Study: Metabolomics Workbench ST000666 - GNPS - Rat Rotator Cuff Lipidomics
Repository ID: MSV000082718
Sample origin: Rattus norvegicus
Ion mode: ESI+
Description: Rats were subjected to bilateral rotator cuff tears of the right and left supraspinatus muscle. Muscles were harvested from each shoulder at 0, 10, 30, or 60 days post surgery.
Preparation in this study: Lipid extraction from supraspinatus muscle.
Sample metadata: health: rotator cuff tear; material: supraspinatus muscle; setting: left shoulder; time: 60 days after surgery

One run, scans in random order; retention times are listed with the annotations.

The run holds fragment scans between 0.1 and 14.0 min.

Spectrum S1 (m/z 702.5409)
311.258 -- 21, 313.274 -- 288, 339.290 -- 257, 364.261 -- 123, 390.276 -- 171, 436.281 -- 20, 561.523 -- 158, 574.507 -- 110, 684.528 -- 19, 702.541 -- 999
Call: Likely formula C39H76NO7P ([M+H]+, ion C39H77NO7P+). Eluted at 7.14 min.
Assigned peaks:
- 311.258 = C19H35O3+
- 313.274 = C19H37O3+
- 339.290 = C21H39O3+
- 390.276 = C20H41NO4P+
- 436.281 = C21H43NO6P+
- 561.523 = C37H69O3+
- 684.528 = C39H75NO6P+ loss of H2O
- 702.541 = precursor

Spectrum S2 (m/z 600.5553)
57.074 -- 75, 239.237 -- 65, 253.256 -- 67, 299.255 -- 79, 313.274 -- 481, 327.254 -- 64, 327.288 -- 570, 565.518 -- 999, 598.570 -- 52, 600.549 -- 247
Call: Level 3: DG 16:0_17:0 | C36H70O5 | [M+NH4]+. Eluted at 8.07 min.
Assigned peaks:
- 239.237 = C16H31O+
- 313.274 = C19H37O3+
- 327.254 = C19H35O4+
- 327.288 = C20H39O3+
- 565.518 = C36H69O4+ loss of H2O + NH3

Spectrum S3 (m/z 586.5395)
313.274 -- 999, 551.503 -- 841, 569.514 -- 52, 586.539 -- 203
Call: diacylglycerol; DG 16:0_16:0; C35H68O5; [M+NH4]+. The spectrum gives chain length, not branching or attachment site. Eluted at 7.81 min.
Assigned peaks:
- 313.274 = C19H37O3+
- 551.503 = C35H67O4+ loss of H2O + NH3
- 569.514 = C35H69O5+ loss of NH3
- 586.539 = precursor

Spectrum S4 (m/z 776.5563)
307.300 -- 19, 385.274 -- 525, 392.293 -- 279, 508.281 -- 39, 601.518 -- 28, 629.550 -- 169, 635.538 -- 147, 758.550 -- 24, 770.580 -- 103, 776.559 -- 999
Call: Composition C45H79NO7P+; not identified further. Likely class: Glycerophospholipids. Eluted at 7.19 min.
Assigned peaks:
- 508.281 = C27H43NO6P+
- 601.518 = C39H69O4+
- 629.550 = C41H73O4+
- 758.550 = C45H77NO6P+ loss of H2O
- 776.559 = precursor

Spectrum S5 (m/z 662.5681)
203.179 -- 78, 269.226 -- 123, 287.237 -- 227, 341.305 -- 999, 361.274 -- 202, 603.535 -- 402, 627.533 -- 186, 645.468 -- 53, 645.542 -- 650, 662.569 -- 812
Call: DG 18:0_20:4, C41H72O5, [M+NH4]+; diacylglycerol by its class-specific fragments. Double-bond positions are not determined. Eluted at 8.07 min.
Assigned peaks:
- 203.179 = C15H23+
- 269.226 = C20H29+
- 287.237 = C20H31O+
- 341.305 = C21H41O3+
- 361.274 = C23H37O3+
- 603.535 = C39H71O4+ loss of C2H5NO
- 627.533 = C41H71O4+ loss of H2O + NH3
- 645.542 = C41H73O5+ loss of NH3
- 662.569 = precursor

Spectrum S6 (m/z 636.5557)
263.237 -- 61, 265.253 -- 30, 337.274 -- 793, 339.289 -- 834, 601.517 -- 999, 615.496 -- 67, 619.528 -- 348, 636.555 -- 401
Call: DG 18:1_18:2, C39H70O5, [M+NH4]+; diacylglycerol by its class-specific fragments. Eluted at 7.62 min.
Assigned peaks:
- 263.237 = C18H31O+
- 337.274 = C21H37O3+
- 339.289 = C21H39O3+
- 601.517 = C39H69O4+ loss of H2O + NH3
- 619.528 = C39H71O5+ loss of NH3

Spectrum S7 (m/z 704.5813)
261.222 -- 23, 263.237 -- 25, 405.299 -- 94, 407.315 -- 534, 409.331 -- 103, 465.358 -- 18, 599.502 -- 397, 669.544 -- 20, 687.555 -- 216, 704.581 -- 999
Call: Composition C43H78NO6+; not identified further. Eluted at 8.24 min.
Assigned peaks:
- 261.222 = C18H29O+
- 263.237 = C18H31O+
- 405.299 = C25H41O4+
- 407.315 = C25H43O4+
- 409.331 = C25H45O4+
- 599.502 = C39H67O4+
- 687.555 = C43H75O6+ loss of NH3
- 704.581 = precursor

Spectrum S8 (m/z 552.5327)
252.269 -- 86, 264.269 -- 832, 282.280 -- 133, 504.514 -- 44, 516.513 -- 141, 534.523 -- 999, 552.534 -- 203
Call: Lipid: Cer 18:1;O2/17:0 (C35H69NO3, [M+H]+). Eluted at 7.10 min.
Assigned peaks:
- 252.269 = C17H34N+
- 264.269 = C18H34N+
- 282.280 = C18H36NO+
- 504.514 = C34H66NO+ loss of CH4O2
- 516.513 = C35H66NO+ loss of 2 H2O
- 534.523 = C35H68NO2+ loss of H2O
- 552.534 = precursor

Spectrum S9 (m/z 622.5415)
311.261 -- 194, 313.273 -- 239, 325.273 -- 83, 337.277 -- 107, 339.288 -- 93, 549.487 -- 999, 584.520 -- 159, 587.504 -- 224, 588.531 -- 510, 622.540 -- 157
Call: Best ion formula, uncertain: C38H72NO5+. Eluted at 7.45 min.
Assigned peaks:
- 313.273 = C19H37O3+
- 325.273 = C20H37O3+
- 339.288 = C21H39O3+
- 549.487 = C35H65O4+ loss of C3H7NO
- 587.504 = C38H67O4+ loss of H2O + NH3
- 622.540 = precursor

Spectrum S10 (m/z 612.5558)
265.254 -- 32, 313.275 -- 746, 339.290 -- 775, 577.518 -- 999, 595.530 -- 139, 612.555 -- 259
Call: Level 3: DG 16:0_18:1 | C37H70O5 | [M+NH4]+. Eluted at 7.95 min.
Assigned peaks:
- 313.275 = C19H37O3+
- 339.290 = C21H39O3+
- 577.518 = C37H69O4+ loss of H2O + NH3
- 595.530 = C37H71O5+ loss of NH3
- 612.555 = precursor

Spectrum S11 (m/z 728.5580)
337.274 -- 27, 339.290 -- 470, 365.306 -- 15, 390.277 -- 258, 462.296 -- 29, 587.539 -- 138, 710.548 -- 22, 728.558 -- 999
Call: Composition C41H79NO7P+; not identified further. Eluted at 7.22 min.
Assigned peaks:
- 337.274 = C21H37O3+
- 339.290 = C21H39O3+
- 462.296 = C23H45NO6P+
- 587.539 = C39H71O3+
- 710.548 = C41H77NO6P+ loss of H2O
- 728.558 = precursor

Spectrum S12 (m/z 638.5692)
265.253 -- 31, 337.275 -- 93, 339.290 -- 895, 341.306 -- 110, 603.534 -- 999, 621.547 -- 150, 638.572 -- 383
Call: Level 3: DG 18:1_18:1 | C39H72O5 | [M+NH4]+. Double-bond positions are not determined. Eluted at 8.03 min.
Assigned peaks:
- 337.275 = C21H37O3+
- 339.290 = C21H39O3+
- 341.306 = C21H41O3+
- 603.534 = C39H71O4+ loss of H2O + NH3
- 621.547 = C39H73O5+ loss of NH3
- 638.572 = precursor

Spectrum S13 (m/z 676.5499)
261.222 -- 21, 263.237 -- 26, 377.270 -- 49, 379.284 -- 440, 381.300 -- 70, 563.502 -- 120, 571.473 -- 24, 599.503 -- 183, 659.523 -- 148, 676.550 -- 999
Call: Composition C41H74NO6+; not identified further. Likely class: Glycerolipids. Eluted at 7.73 min.
Assigned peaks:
- 261.222 = C18H29O+
- 263.237 = C18H31O+
- 377.270 = C23H37O4+
- 379.284 = C23H39O4+
- 381.300 = C23H41O4+
- 563.502 = C36H67O4+
- 571.473 = C37H63O4+
- 599.503 = C39H67O4+ loss of C2H7NO2
- 659.523 = C41H71O6+ loss of NH3
- 676.550 = precursor

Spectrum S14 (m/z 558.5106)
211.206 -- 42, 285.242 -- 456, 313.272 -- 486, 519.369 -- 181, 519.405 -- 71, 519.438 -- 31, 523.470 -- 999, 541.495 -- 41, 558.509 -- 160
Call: Level 3: DG 14:0_16:0 | C33H64O5 | [M+NH4]+. Eluted at 7.35 min.
Assigned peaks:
- 211.206 = C14H27O+
- 285.242 = C17H33O3+
- 313.272 = C19H37O3+
- 523.470 = C33H63O4+ loss of H2O + NH3
- 558.509 = precursor

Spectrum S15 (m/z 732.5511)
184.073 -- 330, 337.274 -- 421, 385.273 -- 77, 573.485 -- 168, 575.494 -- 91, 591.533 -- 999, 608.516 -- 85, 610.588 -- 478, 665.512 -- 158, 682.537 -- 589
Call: Composition C40H79NO8P+; not identified further. Likely class: Glycerophospholipids. Eluted at 7.11 min.
Assigned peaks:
- 184.073 = C5H15NO4P+
- 337.274 = C21H37O3+
- 573.485 = C37H65O4+
- 591.533 = C38H71O4+
- 608.516 = C37H71NO3P+
- 665.512 = C36H74O8P+ loss of C4H5N
- 682.537 = C36H77NO8P+ loss of C4H2

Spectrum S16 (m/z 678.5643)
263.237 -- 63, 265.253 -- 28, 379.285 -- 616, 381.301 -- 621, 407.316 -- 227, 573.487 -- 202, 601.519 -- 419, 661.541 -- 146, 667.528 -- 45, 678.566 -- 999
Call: Best ion formula, uncertain: C41H76NO6+. Eluted at 8.08 min.
Assigned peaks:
- 263.237 = C18H31O+
- 265.253 = C18H33O+
- 379.285 = C23H39O4+
- 381.301 = C23H41O4+
- 407.316 = C25H43O4+
- 573.487 = C37H65O4+
- 601.519 = C39H69O4+ loss of C2H7NO2
- 661.541 = C41H73O6+ loss of NH3
- 678.566 = precursor

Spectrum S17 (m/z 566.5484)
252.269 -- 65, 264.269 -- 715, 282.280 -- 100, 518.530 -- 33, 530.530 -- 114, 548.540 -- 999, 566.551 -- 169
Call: Level 3: Cer 18:1;O2/18:0 | C36H71NO3 | [M+H]+. Eluted at 7.40 min.
Assigned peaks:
- 252.269 = C17H34N+
- 264.269 = C18H34N+
- 282.280 = C18H36NO+
- 530.530 = C36H68NO+ loss of 2 H2O
- 548.540 = C36H70NO2+ loss of H2O
- 566.551 = precursor

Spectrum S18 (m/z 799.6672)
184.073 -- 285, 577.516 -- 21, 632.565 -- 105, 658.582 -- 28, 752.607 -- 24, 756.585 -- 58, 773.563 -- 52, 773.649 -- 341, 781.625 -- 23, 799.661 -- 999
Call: SM 41:2;O2, C46H91N2O6P, [M+H]+; sphingomyelin by its class-specific fragments. Eluted at 7.54 min.
Assigned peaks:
- 184.073 = C5H15NO4P+
- 773.649 = C44H90N2O6P+ loss of C2H2
- 799.661 = precursor

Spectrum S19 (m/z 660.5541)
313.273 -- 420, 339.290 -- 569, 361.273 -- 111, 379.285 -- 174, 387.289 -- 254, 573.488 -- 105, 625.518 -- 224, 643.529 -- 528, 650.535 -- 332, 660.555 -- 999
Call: Level 3: DG 38:5 | C41H70O5 | [M+NH4]+. Only the total of carbons and double bonds is known. Eluted at 7.57 min.
Assigned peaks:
- 313.273 = C19H37O3+
- 339.290 = C21H39O3+
- 361.273 = C23H37O3+
- 379.285 = C23H39O4+
- 387.289 = C25H39O3+
- 573.488 = C37H65O4+ loss of C4H9NO
- 625.518 = C41H69O4+ loss of H2O + NH3
- 643.529 = C41H71O5+ loss of NH3
- 660.555 = precursor

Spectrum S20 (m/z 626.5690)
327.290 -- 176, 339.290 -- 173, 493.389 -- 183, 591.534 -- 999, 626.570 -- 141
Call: Likely formula C38H72O5 ([M+NH4]+, ion C38H76NO5+). Eluted at 8.20 min.
Assigned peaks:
- 327.290 = C20H39O3+
- 339.290 = C21H39O3+
- 591.534 = C38H71O4+ loss of H2O + NH3
- 626.570 = precursor

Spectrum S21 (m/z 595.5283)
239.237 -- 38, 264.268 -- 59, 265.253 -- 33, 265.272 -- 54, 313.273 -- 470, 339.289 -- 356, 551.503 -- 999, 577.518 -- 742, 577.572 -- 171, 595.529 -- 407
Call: Best ion formula, uncertain: C37H71O5+. Eluted at 7.91 min.
Assigned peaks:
- 313.273 = C19H37O3+
- 339.289 = C21H39O3+
- 551.503 = C35H67O4+ loss of C2H4O
- 577.518 = C37H69O4+ loss of H2O
- 595.529 = precursor

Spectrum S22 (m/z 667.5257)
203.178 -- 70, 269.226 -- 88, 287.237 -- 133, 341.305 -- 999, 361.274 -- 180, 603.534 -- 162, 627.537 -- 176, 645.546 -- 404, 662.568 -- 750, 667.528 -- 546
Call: Best ion formula, uncertain: C41H72NaO5+. Eluted at 8.08 min.
Assigned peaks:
- 269.226 = C20H29+
- 287.237 = C20H31O+
- 341.305 = C21H41O3+
- 667.528 = precursor
